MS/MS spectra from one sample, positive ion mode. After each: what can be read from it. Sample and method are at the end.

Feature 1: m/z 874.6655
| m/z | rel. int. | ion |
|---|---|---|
| 97.1020 | 12 | C7H13+ |
| 111.9464 | 13 |  |
| 118.0919 | 9 |  |
| 124.9988 | 13 | C2H6O4P+ |
| 146.9887 | 9 |  |
| 184.0743 | 100 |  |
| 185.0769 | 11 |  |
| 186.0734 | 11 |  |
| 199.1817 | 13 |  |
| 204.0930 | 9 |  |
| 283.9986 | 12 |  |
| 290.9720 | 13 |  |
| 309.0248 | 9 |  |
| 391.3231 | 9 |  |
| 425.3954 | 18 |  |
| 506.6040 | 9 |  |
| 524.3718 | 11 |  |
| 532.2761 | 9 |  |
| 576.5016 | 9 | C36H66NO4+ |
| 578.5414 | 10 |  |
| 589.5684 | 9 |  |
| 601.5045 | 17 |  |
| 612.2581 | 11 |  |
| 614.5129 | 9 | C39H68NO4+ |
| 687.6603 | 11 |  |
| 690.6553 | 18 |  |
| 691.6768 | 10 | C49H87O+ |
| 694.6578 | 9 |  |
| 742.5994 | 9 |  |
| 809.6016 | 10 |  |
| 810.5718 | 11 |  |
| 811.5938 | 19 | C50H84O6P+ (loss of C2H9NO) |
| 813.5640 | 10 |  |
| 815.5854 | 10 |  |
| 824.4540 | 9 |  |
| 872.6428 | 14 |  |
Which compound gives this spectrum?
Lipid: PC O-44:7 (C52H92NO7P, [M+H]+). Only the total of carbons and double bonds is known. Observed at 9.3 min.

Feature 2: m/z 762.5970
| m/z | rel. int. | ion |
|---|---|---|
| 120.0897 | 12 |  |
| 133.0838 | 9 |  |
| 184.0738 | 100 |  |
| 185.0836 | 10 |  |
| 186.0788 | 8 |  |
| 199.1816 | 6 |  |
| 260.1510 | 14 | C12H22NO5+ |
| 268.9514 | 8 |  |
| 374.7354 | 8 |  |
| 401.8885 | 14 |  |
| 403.8315 | 14 |  |
| 475.1924 | 9 |  |
| 506.3488 | 9 |  |
| 520.8906 | 13 |  |
| 523.3160 | 11 |  |
| 527.5399 | 9 | C34H71O3+ |
| 539.0019 | 7 |  |
| 561.3484 | 11 |  |
| 575.4996 | 8 |  |
| 576.8117 | 8 |  |
| 577.5146 | 11 | C37H69O4+ |
| 579.5266 | 11 |  |
| 579.5792 | 7 |  |
| 592.6592 | 7 |  |
| 611.8644 | 11 |  |
| 620.5688 | 7 |  |
| 627.0876 | 9 |  |
| 633.1302 | 7 |  |
| 672.4458 | 7 |  |
| 693.9818 | 7 |  |
| 712.3195 | 11 |  |
| 759.3056 | 10 |  |
| 760.5550 | 7 |  |
| 760.6263 | 6 |  |
| 761.0266 | 9 |  |
| 762.6085 | 22 | C42H85NO8P+ precursor |
Identity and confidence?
Fragments are those of a phosphatidylcholine. Mass fits PC 34:0, C42H84NO8P, as [M+H]+. Observed at 6.7 min.

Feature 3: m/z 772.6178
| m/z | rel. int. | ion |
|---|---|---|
| 78.9344 | 6 |  |
| 82.9453 | 7 |  |
| 86.0994 | 8 |  |
| 95.0873 | 10 |  |
| 109.0826 | 7 |  |
| 144.0777 | 8 |  |
| 152.8912 | 5 |  |
| 159.1353 | 8 |  |
| 184.0739 | 100 |  |
| 185.0787 | 7 |  |
| 197.2230 | 6 |  |
| 216.9250 | 6 |  |
| 226.9495 | 5 |  |
| 265.2548 | 9 | C18H33O+ |
| 267.8706 | 6 |  |
| 290.2878 | 6 |  |
| 297.0016 | 5 |  |
| 301.8170 | 8 |  |
| 315.1919 | 7 | C13H32O6P+ |
| 339.1410 | 6 |  |
| 412.2564 | 5 |  |
| 576.7841 | 6 |  |
| 587.5515 | 6 |  |
| 631.5618 | 8 |  |
| 632.5714 | 7 | C37H79NO4P+ |
| 634.5327 | 5 |  |
| 685.4319 | 6 |  |
| 697.7427 | 5 |  |
| 709.5095 | 7 |  |
| 710.5302 | 6 |  |
| 711.5123 | 6 |  |
| 711.5569 | 6 |  |
| 731.5049 | 6 |  |
| 768.5850 | 10 |  |
| 770.5874 | 7 |  |
| 772.6064 | 7 |  |
Which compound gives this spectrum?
Level 3: PC O-36:2 | C44H86NO7P | [M+H]+. Sum composition; the individual chains are not resolved. Observed at 13.0 min.

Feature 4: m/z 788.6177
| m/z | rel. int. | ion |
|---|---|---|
| 87.0463 | 13 |  |
| 99.0807 | 14 | C6H11O+ |
| 105.0871 | 12 |  |
| 111.1194 | 11 |  |
| 124.0938 | 14 |  |
| 125.0811 | 12 |  |
| 146.9888 | 14 |  |
| 153.0485 | 11 |  |
| 168.9926 | 12 |  |
| 176.1366 | 15 |  |
| 182.9657 | 9 |  |
| 184.0747 | 100 |  |
| 204.1273 | 9 |  |
| 218.9331 | 11 |  |
| 225.0757 | 9 | C11H13O5+ |
| 240.9675 | 12 |  |
| 251.1822 | 13 |  |
| 268.0365 | 13 |  |
| 301.9723 | 12 |  |
| 408.9493 | 11 |  |
| 458.3247 | 11 | C21H49NO7P+ |
| 515.3441 | 11 |  |
| 602.5733 | 11 | C36H76NO5+ |
| 604.5169 | 11 |  |
| 649.5300 | 12 |  |
| 689.6746 | 10 |  |
| 695.5599 | 9 | C38H80O8P+ (loss of C6H7N) |
| 707.0092 | 11 |  |
| 725.5652 | 10 |  |
| 727.9928 | 10 |  |
| 729.9954 | 9 |  |
| 731.4993 | 21 |  |
| 733.6622 | 11 |  |
| 785.5255 | 9 |  |
| 785.6266 | 9 |  |
| 786.5120 | 11 |  |
Identity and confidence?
Fragments are those of a phosphatidylcholine. Mass fits PC 36:1, C44H86NO8P, as [M+H]+. Sum composition; the individual chains are not resolved. Observed at 12.3 min.

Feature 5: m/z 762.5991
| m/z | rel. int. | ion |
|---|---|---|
| 86.0937 | 12 |  |
| 124.9965 | 10 |  |
| 129.0695 | 13 | C10H9+ |
| 133.0976 | 12 |  |
| 145.0718 | 9 |  |
| 151.0091 | 10 |  |
| 181.1898 | 17 |  |
| 184.0746 | 100 |  |
| 185.0742 | 11 |  |
| 214.0747 | 7 |  |
| 230.1586 | 13 |  |
| 242.1473 | 15 |  |
| 244.0876 | 7 |  |
| 266.1487 | 12 |  |
| 293.2039 | 11 |  |
| 328.2437 | 12 |  |
| 371.1577 | 14 |  |
| 407.1579 | 9 |  |
| 409.0332 | 9 |  |
| 410.9168 | 12 |  |
| 453.2358 | 9 |  |
| 457.1546 | 10 |  |
| 475.1882 | 11 |  |
| 503.0353 | 13 |  |
| 575.4948 | 7 |  |
| 576.7401 | 7 |  |
| 610.9700 | 13 |  |
| 624.5020 | 10 |  |
| 635.3330 | 8 |  |
| 636.8370 | 7 |  |
| 661.6748 | 7 |  |
| 668.8733 | 9 |  |
| 717.1023 | 9 |  |
| 726.0355 | 10 |  |
| 730.3966 | 9 |  |
| 762.5932 | 9 | C42H85NO8P+ precursor |
What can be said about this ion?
[M+H]+ of PC 34:0, C42H84NO8P (rule-based lipid annotation). Sum composition; the individual chains are not resolved. Observed at 6.8 min.

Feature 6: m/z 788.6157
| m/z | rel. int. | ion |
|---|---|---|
| 60.9389 | 7 |  |
| 86.1104 | 8 |  |
| 90.9769 | 4 |  |
| 99.0787 | 6 |  |
| 115.9653 | 5 |  |
| 120.9672 | 7 |  |
| 124.0930 | 10 |  |
| 125.0033 | 5 |  |
| 145.0887 | 9 |  |
| 157.1305 | 8 |  |
| 177.1194 | 8 |  |
| 183.9928 | 7 |  |
| 184.0742 | 100 |  |
| 185.0815 | 7 | C9H13O4+ |
| 251.1790 | 7 |  |
| 341.3188 | 4 | C25H41+ |
| 343.2127 | 4 |  |
| 366.3029 | 5 | C22H40NO3+ |
| 407.2988 | 7 |  |
| 418.3081 | 5 |  |
| 453.0544 | 7 |  |
| 477.3057 | 4 |  |
| 500.4001 | 4 |  |
| 529.3638 | 6 | C29H54O6P+ |
| 579.5225 | 4 |  |
| 605.5388 | 7 |  |
| 649.3645 | 6 |  |
| 711.5195 | 6 |  |
| 726.5101 | 5 |  |
| 734.4968 | 5 |  |
| 769.5786 | 5 |  |
| 786.0102 | 8 |  |
| 786.5396 | 5 |  |
| 786.6401 | 6 |  |
| 787.0359 | 7 |  |
| 788.6265 | 9 |  |
Annotation?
Fragments are those of a phosphatidylcholine. Mass fits PC 36:1, C44H86NO8P, as [M+H]+. Only the total of carbons and double bonds is known. Observed at 11.8 min.

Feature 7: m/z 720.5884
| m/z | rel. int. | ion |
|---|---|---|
| 115.0766 | 6 | C6H11O2+ |
| 119.1031 | 6 |  |
| 125.0035 | 6 |  |
| 143.0798 | 5 |  |
| 158.9645 | 6 |  |
| 176.0656 | 6 |  |
| 179.1837 | 7 |  |
| 184.0748 | 100 |  |
| 185.0773 | 11 |  |
| 210.1294 | 5 | C15H16N+ |
| 212.2410 | 6 |  |
| 216.9203 | 6 |  |
| 239.1229 | 8 |  |
| 281.1324 | 5 |  |
| 282.2801 | 4 | C18H36NO+ |
| 291.2201 | 7 |  |
| 294.9362 | 5 |  |
| 308.8787 | 5 |  |
| 354.8252 | 6 |  |
| 361.0530 | 5 |  |
| 366.8970 | 6 |  |
| 378.7412 | 5 |  |
| 385.0575 | 6 |  |
| 391.8785 | 4 |  |
| 422.9725 | 5 |  |
| 436.9907 | 5 |  |
| 456.1531 | 7 |  |
| 465.7812 | 6 |  |
| 466.7084 | 4 |  |
| 473.2932 | 5 |  |
| 475.3106 | 5 |  |
| 542.4927 | 6 |  |
| 551.3256 | 11 |  |
| 583.4297 | 4 |  |
| 679.4554 | 5 |  |
| 702.4874 | 7 |  |
Best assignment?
Lipid: PC O-32:0 (C40H82NO7P, [M+H]+). Only the total of carbons and double bonds is known. Observed at 13.1 min.

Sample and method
Acquired on: maXis
Run type: blank
Project: CF Strains ASM Media
MassIVE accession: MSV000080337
